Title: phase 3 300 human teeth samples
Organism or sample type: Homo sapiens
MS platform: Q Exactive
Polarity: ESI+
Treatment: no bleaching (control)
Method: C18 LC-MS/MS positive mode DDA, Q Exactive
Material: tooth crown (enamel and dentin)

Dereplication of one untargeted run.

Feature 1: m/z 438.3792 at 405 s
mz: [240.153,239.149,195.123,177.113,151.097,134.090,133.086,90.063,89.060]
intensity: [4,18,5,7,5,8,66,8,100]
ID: Ion C23H52NO6+, likely [M+NH4]+ of C23H48O6; structure open. Estimated probability 0.90.
Ranked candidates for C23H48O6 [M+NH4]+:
2-[2-[2-[2-(2-tridecoxyethoxy)ethoxy]ethoxy]ethoxy]ethanol, CCCCCCCCCCCCCOCCOCCOCCOCCOCCO (13%)
CCCCCCCCCCCC(C)OCCOCCOCCOCCOCCO (in silico) (8%)
CCCCCCCC(CCCCC)OCCOCCOCCOCCOCCO (3%)
something else (76%)
Peak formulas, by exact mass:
151.097 C6H15O4+
195.123 C8H19O5+
239.149 C10H23O6+ loss of C13H29N

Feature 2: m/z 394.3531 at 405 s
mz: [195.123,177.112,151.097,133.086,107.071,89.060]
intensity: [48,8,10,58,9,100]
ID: Ion C21H48NO5+, likely [M+NH4]+ of C21H44O5; structure open. Estimated probability 0.98.
Ranked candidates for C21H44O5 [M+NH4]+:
2-[2-[2-(2-tridecoxyethoxy)ethoxy]ethoxy]ethanol, CCCCCCCCCCCCCOCCOCCOCCOCCO (13%)
2-[2-[2-(2-tridecan-7-yloxyethoxy)ethoxy]ethoxy]ethanol, CCCCCCC(CCCCCC)OCCOCCOCCOCCO (6%)
CCCCCCCCCCCC(C)OCCOCCOCCOCCO (in silico) (4%)
something else (77%)
Peak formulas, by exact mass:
107.071 C4H11O3+
151.097 C6H15O4+
195.123 C8H19O5+ loss of C13H29N

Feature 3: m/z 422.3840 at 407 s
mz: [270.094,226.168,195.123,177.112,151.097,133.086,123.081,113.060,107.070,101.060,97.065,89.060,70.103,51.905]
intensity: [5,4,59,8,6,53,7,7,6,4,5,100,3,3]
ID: Ion C23H52NO5+, likely [M+NH4]+ of C23H48O5; structure open. Estimated probability 0.91.
Ranked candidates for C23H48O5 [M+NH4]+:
2-[2-[2-(2-pentadecoxyethoxy)ethoxy]ethoxy]ethanol, CCCCCCCCCCCCCCCOCCOCCOCCOCCO (48%)
something else (52%)
Peak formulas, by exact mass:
97.065 C6H9O+
101.060 C5H9O2+
107.070 C4H11O3+
113.060 C6H9O2+
123.081 C8H11O+
151.097 C6H15O4+
195.123 C8H19O5+

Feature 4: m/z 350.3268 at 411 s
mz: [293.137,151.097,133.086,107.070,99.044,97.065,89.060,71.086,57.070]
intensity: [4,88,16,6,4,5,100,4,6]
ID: Ion C19H44NO4+, likely [M+NH4]+ of C19H40O4; structure open. Likely class: Organooxygen compounds. Estimated probability 0.94.
Ranked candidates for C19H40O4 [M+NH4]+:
2-[2-(2-tridecoxyethoxy)ethoxy]ethanol, CCCCCCCCCCCCCOCCOCCOCCO (50%)
2-[2-(2-tridecan-2-yloxyethoxy)ethoxy]ethanol, CCCCCCCCCCCC(C)OCCOCCOCCO (9%)
something else (41%)
Peak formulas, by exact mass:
57.070 C4H9+
71.086 C5H11+
97.065 C6H9O+
107.070 C4H11O3+
151.097 C6H15O4+ loss of C13H29N

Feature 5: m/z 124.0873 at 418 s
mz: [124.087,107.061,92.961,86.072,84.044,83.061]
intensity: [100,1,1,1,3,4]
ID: Composition C6H10N3+; not identified further. Estimated probability 1.00.
Peak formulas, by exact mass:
83.061 C4H7N2+ loss of C2H3N
86.072 C3H8N3+ loss of C3H2
107.061 C6H7N2+ loss of NH3
124.087 C6H10N3+ precursor

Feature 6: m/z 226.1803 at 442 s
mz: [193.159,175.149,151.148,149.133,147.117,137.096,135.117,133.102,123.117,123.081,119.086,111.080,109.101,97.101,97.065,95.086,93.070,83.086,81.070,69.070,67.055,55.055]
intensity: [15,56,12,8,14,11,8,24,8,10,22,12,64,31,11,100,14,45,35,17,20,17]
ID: Best ion formula, uncertain: C13H24NO2+. Estimated probability 0.85.
Peak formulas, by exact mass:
55.055 C4H7+ loss of C9H17NO2
67.055 C5H7+ loss of C8H17NO2
69.070 C5H9+ loss of C8H15NO2
81.070 C6H9+ loss of C7H15NO2
83.086 C6H11+ loss of C7H13NO2
93.070 C7H9+ loss of C6H15NO2
95.086 C7H11+ loss of C6H13NO2
97.065 C6H9O+ loss of C7H15NO
97.101 C7H13+ loss of C6H11NO2
109.101 C8H13+ loss of C5H11NO2
111.080 C7H11O+ loss of C6H13NO
119.086 C9H11+ loss of C4H13NO2
123.081 C8H11O+ loss of C5H13NO
123.117 C9H15+ loss of C4H9NO2
133.102 C10H13+ loss of C3H11NO2
135.117 C10H15+ loss of C3H9NO2
137.096 C9H13O+ loss of C4H11NO
147.117 C11H15+ loss of C2H9NO2
149.133 C11H17+ loss of C2H7NO2
151.148 C11H19+ loss of C2H5NO2

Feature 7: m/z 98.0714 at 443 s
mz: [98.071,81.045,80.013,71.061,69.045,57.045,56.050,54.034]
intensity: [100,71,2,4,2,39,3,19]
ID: Composition C4H8N3+; not identified further. Estimated probability 1.00.
Peak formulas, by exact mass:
54.034 C3H4N+ loss of CH4N2
56.050 C3H6N+ loss of CH2N2
57.045 C2H5N2+ loss of C2H3N
71.061 C3H7N2+ loss of HCN
81.045 C4H5N2+ loss of NH3
98.071 C4H8N3+ precursor

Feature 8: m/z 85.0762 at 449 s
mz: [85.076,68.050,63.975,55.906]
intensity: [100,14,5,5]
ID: Ion C4H9N2+, likely [M+H]+ of C4H8N2; structure open. Estimated probability 0.91.
Peak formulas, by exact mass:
68.050 C4H6N+ loss of NH3
85.076 C4H9N2+ precursor

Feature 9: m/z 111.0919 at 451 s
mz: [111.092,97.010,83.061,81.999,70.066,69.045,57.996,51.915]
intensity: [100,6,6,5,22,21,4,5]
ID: Composition C6H11N2+; not identified further. Estimated probability 1.00.
Peak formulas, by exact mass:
69.045 C3H5N2+ loss of C3H6
70.066 C4H8N+ loss of C2H3N
83.061 C4H7N2+ loss of C2H4
111.092 C6H11N2+ precursor

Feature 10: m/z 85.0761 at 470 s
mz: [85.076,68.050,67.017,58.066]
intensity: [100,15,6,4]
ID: Composition C4H9N2+; not identified further. Estimated probability 1.00.
Ranked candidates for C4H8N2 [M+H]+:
4-aminobutanenitrile, N#CCCCN (6%)
2-methylpropane-1,3-diimine, CC(C=N)C=N (4%)
something else (90%)
Peak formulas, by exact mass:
58.066 C3H8N+ loss of HCN
68.050 C4H6N+ loss of NH3
85.076 C4H9N2+ precursor

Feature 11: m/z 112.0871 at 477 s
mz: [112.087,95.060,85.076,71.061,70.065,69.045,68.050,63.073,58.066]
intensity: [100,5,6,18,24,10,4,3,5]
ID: Composition C5H10N3+; not identified further. Estimated probability 1.00.
Peak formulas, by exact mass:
58.066 C3H8N+ loss of C2H2N2
68.050 C4H6N+ loss of CH4N2
69.045 C3H5N2+ loss of C2H5N
70.065 C4H8N+ loss of CH2N2
71.061 C3H7N2+ loss of C2H3N
85.076 C4H9N2+ loss of HCN
95.060 C5H7N2+ loss of NH3
112.087 C5H10N3+ precursor

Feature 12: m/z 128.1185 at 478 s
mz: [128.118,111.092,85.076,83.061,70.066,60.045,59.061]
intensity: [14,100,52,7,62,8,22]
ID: Composition C6H14N3+; not identified further. Estimated probability 1.00.
Ranked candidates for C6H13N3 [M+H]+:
2-(2-methyl-4,5-dihydroimidazol-1-yl)ethanamine, CC1=NCCN1CCN (10%)
something else (90%)
Peak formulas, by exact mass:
59.061 C2H7N2+ loss of C4H7N
70.066 C4H8N+ loss of C2H6N2
83.061 C4H7N2+ loss of C2H7N
85.076 C4H9N2+ loss of C2H5N
111.092 C6H11N2+ loss of NH3
128.118 C6H14N3+ precursor
